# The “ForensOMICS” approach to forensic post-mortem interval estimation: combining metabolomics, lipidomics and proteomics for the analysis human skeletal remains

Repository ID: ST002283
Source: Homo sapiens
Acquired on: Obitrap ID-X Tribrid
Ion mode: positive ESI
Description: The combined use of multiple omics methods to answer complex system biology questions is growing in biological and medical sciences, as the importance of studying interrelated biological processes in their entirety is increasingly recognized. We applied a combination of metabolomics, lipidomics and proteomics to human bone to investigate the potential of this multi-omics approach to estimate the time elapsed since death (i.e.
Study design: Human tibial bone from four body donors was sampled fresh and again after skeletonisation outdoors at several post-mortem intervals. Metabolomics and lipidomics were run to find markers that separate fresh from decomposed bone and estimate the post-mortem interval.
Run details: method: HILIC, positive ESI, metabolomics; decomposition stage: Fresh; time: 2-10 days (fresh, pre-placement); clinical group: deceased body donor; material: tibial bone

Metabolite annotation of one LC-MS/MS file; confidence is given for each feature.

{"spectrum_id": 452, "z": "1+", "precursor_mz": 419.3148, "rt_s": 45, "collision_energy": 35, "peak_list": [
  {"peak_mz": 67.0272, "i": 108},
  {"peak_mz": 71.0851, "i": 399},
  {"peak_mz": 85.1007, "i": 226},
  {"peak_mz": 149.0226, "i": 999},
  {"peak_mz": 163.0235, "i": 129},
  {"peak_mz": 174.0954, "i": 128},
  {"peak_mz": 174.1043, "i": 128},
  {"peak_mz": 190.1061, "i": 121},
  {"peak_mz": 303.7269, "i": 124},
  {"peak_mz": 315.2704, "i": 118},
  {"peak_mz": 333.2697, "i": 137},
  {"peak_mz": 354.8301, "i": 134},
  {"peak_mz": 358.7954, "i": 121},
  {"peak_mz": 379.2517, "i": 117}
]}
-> Composition C26H43O4+; not identified further.
Chance of each structure for C26H42O4 [M+H]+: Diisononyl phthalate, CC(C)CCCCCCOC(=O)c1ccccc1C(=O)OCCCCCCC(C)C (13%); Octyl decyl phthalate, CCCCCCCCCCOC(=O)c1ccccc1C(=O)OCCCCCCCC (4%); Maxacalcitol, C=C1C(=CC=C2CCCC3(C)C2CCC3C(C)OCCC(C)(C)O)CC(O)CC1O (4%); something else (79%)
Peak formulas, by exact mass: 71.0851 = C5H11+; 85.1007 = C6H13+; 149.0226 = C8H5O3+

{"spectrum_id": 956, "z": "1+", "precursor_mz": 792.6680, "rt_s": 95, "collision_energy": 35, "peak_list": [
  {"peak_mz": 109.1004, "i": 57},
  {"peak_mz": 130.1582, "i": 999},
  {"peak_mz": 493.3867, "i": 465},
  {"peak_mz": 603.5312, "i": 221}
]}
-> Composition C48H90NO7+; not identified further. Likely class: Glycerolipids.
Peak formulas, by exact mass: 109.1004 = C8H13+; 493.3867 = C30H53O5+; 603.5312 = C39H71O4+

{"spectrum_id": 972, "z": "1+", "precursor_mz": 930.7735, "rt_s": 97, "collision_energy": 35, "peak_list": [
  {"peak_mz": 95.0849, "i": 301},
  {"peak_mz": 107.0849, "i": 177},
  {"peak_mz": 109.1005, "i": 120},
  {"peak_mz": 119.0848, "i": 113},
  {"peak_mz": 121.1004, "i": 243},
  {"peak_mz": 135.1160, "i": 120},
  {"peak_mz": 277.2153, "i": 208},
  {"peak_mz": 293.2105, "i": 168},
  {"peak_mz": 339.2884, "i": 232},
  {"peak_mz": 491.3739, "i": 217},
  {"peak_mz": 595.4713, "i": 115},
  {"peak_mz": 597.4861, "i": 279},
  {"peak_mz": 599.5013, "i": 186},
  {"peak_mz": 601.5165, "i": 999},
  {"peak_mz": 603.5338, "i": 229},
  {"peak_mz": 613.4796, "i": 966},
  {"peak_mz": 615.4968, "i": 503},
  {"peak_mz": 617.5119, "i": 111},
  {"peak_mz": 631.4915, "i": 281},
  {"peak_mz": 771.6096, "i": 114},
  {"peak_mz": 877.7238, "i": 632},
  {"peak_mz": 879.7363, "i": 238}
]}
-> Composition C57H104NO8+; not identified further. Likely class: Glycerolipids.
Peak formulas, by exact mass: 95.0849 = C7H11+; 107.0849 = C8H11+; 109.1005 = C8H13+; 119.0848 = C9H11+; 121.1004 = C9H13+; 135.1160 = C10H15+; 277.2153 = C18H29O2+; 293.2105 = C18H29O3+; 339.2884 = C21H39O3+; 491.3739 = C33H49NO2+•; 597.4861 = C39H65O4+; 599.5013 = C39H67O4+; 601.5165 = C39H69O4+; 603.5338 = C39H71O4+; 613.4796 = C39H65O5+; 615.4968 = C39H67O5+; 617.5119 = C39H69O5+; 631.4915 = C39H67O6+; 771.6096 = C48H83O7+; 877.7238 = C57H97O6+ loss of 2 H2O + NH3

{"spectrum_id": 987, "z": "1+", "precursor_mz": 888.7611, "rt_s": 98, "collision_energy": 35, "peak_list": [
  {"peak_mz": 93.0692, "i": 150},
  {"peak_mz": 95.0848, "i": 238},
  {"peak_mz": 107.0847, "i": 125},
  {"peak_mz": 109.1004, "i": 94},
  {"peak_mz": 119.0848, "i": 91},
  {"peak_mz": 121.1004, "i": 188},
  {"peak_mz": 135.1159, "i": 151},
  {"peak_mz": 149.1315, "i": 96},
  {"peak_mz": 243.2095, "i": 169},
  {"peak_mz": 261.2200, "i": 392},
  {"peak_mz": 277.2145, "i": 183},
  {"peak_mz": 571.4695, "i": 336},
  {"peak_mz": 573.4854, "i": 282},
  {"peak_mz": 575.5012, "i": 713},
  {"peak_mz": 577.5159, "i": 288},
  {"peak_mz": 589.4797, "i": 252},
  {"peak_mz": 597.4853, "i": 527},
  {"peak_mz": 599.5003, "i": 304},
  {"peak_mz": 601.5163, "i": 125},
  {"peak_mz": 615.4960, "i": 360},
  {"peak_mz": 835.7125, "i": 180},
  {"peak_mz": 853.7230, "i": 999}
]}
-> Composition C55H102NO7+; not identified further. Another ion of the same compound would help confirm this.
Peak formulas, by exact mass: 93.0692 = C7H9+; 95.0848 = C7H11+; 107.0847 = C8H11+; 109.1004 = C8H13+; 119.0848 = C9H11+; 121.1004 = C9H13+; 135.1159 = C10H15+; 149.1315 = C11H17+; 243.2095 = C18H27+; 261.2200 = C18H29O+; 277.2145 = C18H29O2+; 571.4695 = C37H63O4+; 573.4854 = C37H65O4+; 575.5012 = C37H67O4+; 577.5159 = C37H69O4+; 589.4797 = C37H65O5+; 599.5003 = C39H67O4+; 601.5163 = C39H69O4+; 615.4960 = C39H67O5+; 835.7125 = C55H95O5+ loss of 2 H2O + NH3; 853.7230 = C55H97O6+ loss of H2O + NH3

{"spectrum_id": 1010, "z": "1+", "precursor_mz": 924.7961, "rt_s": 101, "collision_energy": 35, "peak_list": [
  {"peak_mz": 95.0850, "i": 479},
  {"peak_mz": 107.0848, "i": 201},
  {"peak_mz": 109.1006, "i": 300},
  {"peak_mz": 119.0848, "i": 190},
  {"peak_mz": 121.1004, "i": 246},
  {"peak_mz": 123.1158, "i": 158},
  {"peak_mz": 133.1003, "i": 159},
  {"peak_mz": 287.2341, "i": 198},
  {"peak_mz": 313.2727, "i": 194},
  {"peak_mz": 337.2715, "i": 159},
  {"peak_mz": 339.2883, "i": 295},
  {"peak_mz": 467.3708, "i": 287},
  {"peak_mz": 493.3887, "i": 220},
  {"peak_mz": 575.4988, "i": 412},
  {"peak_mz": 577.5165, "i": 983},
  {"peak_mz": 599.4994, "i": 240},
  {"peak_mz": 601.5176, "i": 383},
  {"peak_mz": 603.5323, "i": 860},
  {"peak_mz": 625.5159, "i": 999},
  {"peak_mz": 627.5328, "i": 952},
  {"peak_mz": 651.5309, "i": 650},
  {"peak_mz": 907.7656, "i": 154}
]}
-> Composition C59H106NO6+; not identified further. Likely class: Glycerolipids.
Peak formulas, by exact mass: 95.0850 = C7H11+; 107.0848 = C8H11+; 109.1006 = C8H13+; 119.0848 = C9H11+; 121.1004 = C9H13+; 123.1158 = C9H15+; 133.1003 = C10H13+; 313.2727 = C19H37O3+; 337.2715 = C21H37O3+; 339.2883 = C21H39O3+; 467.3708 = C28H51O5+; 493.3887 = C33H51NO2+•; 575.4988 = C37H67O4+; 577.5165 = C37H69O4+; 599.4994 = C39H67O4+; 601.5176 = C39H69O4+; 603.5323 = C39H71O4+; 625.5159 = C41H69O4+; 627.5328 = C41H71O4+; 651.5309 = C43H71O4+

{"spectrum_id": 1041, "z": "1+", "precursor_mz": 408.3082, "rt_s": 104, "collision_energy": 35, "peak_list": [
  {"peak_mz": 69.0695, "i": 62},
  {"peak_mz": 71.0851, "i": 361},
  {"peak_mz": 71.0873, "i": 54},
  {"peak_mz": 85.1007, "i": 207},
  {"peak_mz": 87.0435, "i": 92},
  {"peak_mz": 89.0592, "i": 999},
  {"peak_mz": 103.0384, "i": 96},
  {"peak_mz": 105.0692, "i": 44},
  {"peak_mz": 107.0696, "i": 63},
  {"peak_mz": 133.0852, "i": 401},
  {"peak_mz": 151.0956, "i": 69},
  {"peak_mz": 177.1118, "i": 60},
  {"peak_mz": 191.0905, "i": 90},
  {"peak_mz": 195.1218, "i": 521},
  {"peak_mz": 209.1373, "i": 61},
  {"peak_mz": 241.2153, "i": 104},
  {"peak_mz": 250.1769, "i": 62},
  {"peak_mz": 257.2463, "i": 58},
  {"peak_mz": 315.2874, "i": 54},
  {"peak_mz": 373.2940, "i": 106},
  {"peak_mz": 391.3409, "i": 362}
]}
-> Formula only (level 4): C22H43NO4, [M+Na]+.
Peak formulas, by exact mass: 69.0695 = C5H9+; 71.0851 = C5H11+; 85.1007 = C6H13+; 87.0435 = C4H7O2+; 103.0384 = C4H7O3+; 105.0692 = C8H9+; 107.0696 = C4H11O3+; 151.0956 = C6H15O4+; 241.2153 = C15H29O2+; 250.1769 = C13H25NNaO2+; 257.2463 = C16H33O2+; 315.2874 = C19H39O3+ loss of C3H4NNaO

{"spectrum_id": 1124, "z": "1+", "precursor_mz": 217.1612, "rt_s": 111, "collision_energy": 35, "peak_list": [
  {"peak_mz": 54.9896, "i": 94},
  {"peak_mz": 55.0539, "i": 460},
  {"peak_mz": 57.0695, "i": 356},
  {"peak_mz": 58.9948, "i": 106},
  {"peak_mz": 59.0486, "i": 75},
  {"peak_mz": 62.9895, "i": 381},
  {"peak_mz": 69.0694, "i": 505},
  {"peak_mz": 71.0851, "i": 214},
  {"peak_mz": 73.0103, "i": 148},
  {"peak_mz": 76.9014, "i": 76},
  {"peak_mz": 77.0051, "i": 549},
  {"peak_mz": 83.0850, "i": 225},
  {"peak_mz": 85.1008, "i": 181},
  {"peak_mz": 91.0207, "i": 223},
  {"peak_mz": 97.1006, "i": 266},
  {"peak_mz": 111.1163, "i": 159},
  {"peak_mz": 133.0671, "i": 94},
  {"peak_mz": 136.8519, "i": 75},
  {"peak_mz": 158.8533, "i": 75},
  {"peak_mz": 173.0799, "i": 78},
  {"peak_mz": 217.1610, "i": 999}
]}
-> C12H25OS+; most likely C12H24OS as [M+H]+. No structure assigned.
Chance of each structure for C12H24OS [M+H]+: CCCCCCCCCCCC=S=O (in silico) (10%); something else (90%)
Peak formulas, by exact mass: 55.0539 = C4H7+; 57.0695 = C4H9+; 58.9948 = C2H3S+; 59.0486 = C3H7O+; 62.9895 = CH3OS+; 69.0694 = C5H9+; 71.0851 = C5H11+; 73.0103 = C3H5S+; 77.0051 = C2H5OS+; 83.0850 = C6H11+; 85.1008 = C6H13+; 91.0207 = C3H7OS+; 97.1006 = C7H13+; 111.1163 = C8H15+; 133.0671 = C6H13OS+ loss of C6H12; 217.1610 = C12H25OS+ precursor

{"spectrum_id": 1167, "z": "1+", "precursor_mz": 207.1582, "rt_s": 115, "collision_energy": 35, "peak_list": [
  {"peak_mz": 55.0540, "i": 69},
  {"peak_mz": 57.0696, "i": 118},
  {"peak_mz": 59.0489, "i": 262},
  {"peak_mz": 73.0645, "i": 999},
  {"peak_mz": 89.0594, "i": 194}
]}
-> C10H23O4+; most likely C10H22O4 as [M+H]+. No structure assigned.
Chance of each structure for C10H22O4 [M+H]+: COCC(C)OCC(C)OCC(C)O (23%); 3-[3-(3-methoxypropoxy)propoxy]propan-1-ol, COCCCOCCCOCCCO (5%); 1-[1-(2-methoxypropoxy)propan-2-yloxy]propan-2-ol, COC(C)COCC(C)OCC(C)O (3%); something else (69%)
Peak formulas, by exact mass: 55.0540 = C4H7+; 57.0696 = C4H9+; 59.0489 = C3H7O+; 73.0645 = C4H9O+; 89.0594 = C4H9O2+
